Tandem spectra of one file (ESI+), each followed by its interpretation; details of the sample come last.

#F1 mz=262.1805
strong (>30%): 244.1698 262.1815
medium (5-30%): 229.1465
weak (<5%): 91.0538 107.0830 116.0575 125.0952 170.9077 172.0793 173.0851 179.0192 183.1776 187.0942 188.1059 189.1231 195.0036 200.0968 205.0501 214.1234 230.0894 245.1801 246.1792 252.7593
Composition C16H24NO2+; not identified further. (p = 0.98). Retention time: 5.6 min.
Fragment ions: 262.1815 = C16H24NO2+ precursor; 244.1698 = C16H22NO+; 229.1465 = C15H19NO+•; 214.1234 = C14H16NO+; 188.1059 = C12H14NO+; 125.0952 = C8H13O+

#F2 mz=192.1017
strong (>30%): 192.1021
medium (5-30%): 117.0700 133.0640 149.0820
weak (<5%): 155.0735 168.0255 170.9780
Composition C11H14NO2+; not identified further. (p = 0.96). Retention time: 2.4 min.
Fragment ions: 192.1021 = C11H14NO2+ precursor; 155.0735 = C11H9N+•; 133.0640 = C9H9O+; 117.0700 = C9H9+

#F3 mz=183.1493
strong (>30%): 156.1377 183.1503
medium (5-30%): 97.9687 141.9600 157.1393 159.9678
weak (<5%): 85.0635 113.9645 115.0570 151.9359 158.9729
C10H19N2O+; most likely C10H18N2O as [M+H]+. No structure assigned. (p = 0.91). Retention time: 3.2 min.
Fragment ions: 183.1503 = C10H19N2O+ precursor; 156.1377 = C9H18NO+

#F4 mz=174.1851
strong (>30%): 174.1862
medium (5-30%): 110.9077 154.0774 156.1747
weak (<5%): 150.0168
C10H24NO+; most likely C10H23NO as [M+H]+. No structure assigned. (p = 0.91). Retention time: 3.3 min.
Ranked candidates for C10H23NO [M+H]+: 10-aminodecan-1-ol, NCCCCCCCCCCO (10%); not listed (90%)
Fragment ions: 174.1862 = C10H24NO+ precursor; 156.1747 = C10H22N+

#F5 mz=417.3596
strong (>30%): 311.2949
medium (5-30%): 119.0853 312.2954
C24H49O5+; most likely C24H48O5 as [M+H]+. No structure assigned. Likely class: Fatty Acyls. (p = 0.95). Retention time: 8.2 min.
Ranked candidates for C24H48O5 [M+H]+: 2-[2-(2-hydroxyethoxy)ethoxy]ethyl octadecanoate, CCCCCCCCCCCCCCCCCC(=O)OCCOCCOCCO (49%); 2-[2-(2-hydroxyethoxy)ethoxy]ethyl 16-methylheptadecanoate, CC(C)CCCCCCCCCCCCCCC(=O)OCCOCCOCCO (4%); not listed (47%)
Fragment ions: 311.2949 = C20H39O2+; 119.0853 = C9H11+

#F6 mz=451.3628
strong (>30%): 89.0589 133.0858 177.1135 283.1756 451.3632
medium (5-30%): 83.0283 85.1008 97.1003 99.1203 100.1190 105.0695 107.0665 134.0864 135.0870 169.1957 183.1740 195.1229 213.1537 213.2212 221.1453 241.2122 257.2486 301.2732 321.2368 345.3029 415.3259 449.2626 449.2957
C24H51O7+; most likely C24H50O7 as [M+H]+. No structure assigned. Likely class: Organooxygen compounds. (p = 0.95). Retention time: 6.6 min.
Ranked candidates for C24H50O7 [M+H]+: Hexaethylene glycol monododecyl ether, CCCCCCCCCCCCOCCOCCOCCOCCOCCOCCO (46%); not listed (54%)
Fragment ions: 451.3632 = C24H51O7+ precursor; 301.2732 = C18H37O3+; 283.1756 = C12H27O7+; 257.2486 = C16H33O2+; 213.2212 = C14H29O+; 195.1229 = C8H19O5+; 183.1740 = C12H23O+; 169.1957 = C12H25+; 105.0695 = C8H9+; 97.1003 = C7H13+; 85.1008 = C6H13+

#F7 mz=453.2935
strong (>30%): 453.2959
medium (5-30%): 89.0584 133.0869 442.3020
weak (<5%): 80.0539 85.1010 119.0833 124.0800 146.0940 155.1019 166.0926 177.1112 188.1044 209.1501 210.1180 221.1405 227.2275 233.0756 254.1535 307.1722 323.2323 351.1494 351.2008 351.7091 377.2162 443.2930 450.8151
No annotation. Retention time: 6.8 min.

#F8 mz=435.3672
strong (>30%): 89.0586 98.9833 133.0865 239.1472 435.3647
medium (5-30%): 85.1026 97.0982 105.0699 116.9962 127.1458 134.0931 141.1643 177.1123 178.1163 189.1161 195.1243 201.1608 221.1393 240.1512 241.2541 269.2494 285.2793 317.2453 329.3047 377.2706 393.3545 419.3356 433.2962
C24H51O6+; most likely C24H50O6 as [M+H]+. No structure assigned. Likely class: Organooxygen compounds. (p = 0.94). Retention time: 7.3 min.
Ranked candidates for C24H50O6 [M+H]+: CCCCCCCCCCCCCCOCCOCCOCCOCCOCCO (47%); not listed (53%)
Fragment ions: 435.3647 = C24H51O6+ precursor; 419.3356 = C23H47O6+; 329.3047 = C20H41O3+; 285.2793 = C18H37O2+; 239.1472 = C10H23O6+; 141.1643 = C10H21+; 105.0699 = C8H9+

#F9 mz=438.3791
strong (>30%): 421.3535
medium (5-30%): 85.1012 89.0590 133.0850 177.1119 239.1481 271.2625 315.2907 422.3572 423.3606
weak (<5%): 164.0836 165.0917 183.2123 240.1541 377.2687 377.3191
C23H52NO6+; most likely C23H48O6 as [M+NH4]+. No structure assigned. Likely class: Organooxygen compounds. (p = 0.95). Retention time: 7.0 min.
Ranked candidates for C23H48O6 [M+NH4]+: 2-[2-[2-[2-(2-tridecoxyethoxy)ethoxy]ethoxy]ethoxy]ethanol, CCCCCCCCCCCCCOCCOCCOCCOCCOCCO (37%); CCCCCCCCCCC(C)COCCOCCOCCOCCOCCO (in silico) (3%); not listed (60%)
Fragment ions: 421.3535 = C23H49O6+; 239.1481 = C10H23O6+; 85.1012 = C6H13+

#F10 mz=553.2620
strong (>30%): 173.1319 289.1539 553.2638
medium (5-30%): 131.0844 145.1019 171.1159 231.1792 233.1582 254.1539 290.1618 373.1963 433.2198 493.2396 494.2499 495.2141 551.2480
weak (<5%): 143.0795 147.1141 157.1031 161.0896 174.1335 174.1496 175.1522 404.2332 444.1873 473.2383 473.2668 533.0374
C26H42NaO11+; most likely C26H42O11 as [M+Na]+. No structure assigned. (p = 0.92). Retention time: 5.1 min.
Fragment ions: 553.2638 = C26H42NaO11+ precursor; 493.2396 = C24H38NaO9+; 473.2383 = C23H37O10+; 373.1963 = C20H30NaO5+; 173.1319 = C13H17+; 171.1159 = C13H15+; 145.1019 = C11H13+; 131.0844 = C10H11+

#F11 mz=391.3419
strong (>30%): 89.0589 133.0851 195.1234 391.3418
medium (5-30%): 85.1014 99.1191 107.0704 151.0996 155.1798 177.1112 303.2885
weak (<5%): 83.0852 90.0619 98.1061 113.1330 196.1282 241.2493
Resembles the [M+H]+ spectrum of 3,6,9,12-Tetraoxatetracosan-1-ol (CCCCCCCCCCCCOCCOCCOCCOCCO, m/z 363.3105); the precursor differs by +C2H4. (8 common, 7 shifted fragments) Ion C22H47O5+, neutral C22H46O5. Treat the relationship as a lead only. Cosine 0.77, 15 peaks. Retention time: 7.3 min.
Fragment ions: 391.3418 = C22H47O5+ precursor; 195.1234 = C8H19O5+; 113.1330 = C8H17+; 107.0704 = C4H11O3+; 85.1014 = C6H13+; 83.0852 = C6H11+

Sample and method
Organism: Homo sapiens
Acquired on: maXis
Study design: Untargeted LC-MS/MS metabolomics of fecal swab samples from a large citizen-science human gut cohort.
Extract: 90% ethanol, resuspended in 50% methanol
Material: feces
Clinical group: unhealthy (not otherwise specified)
Study: AmericanGut3K dataset
Keywords: Fecal
Repository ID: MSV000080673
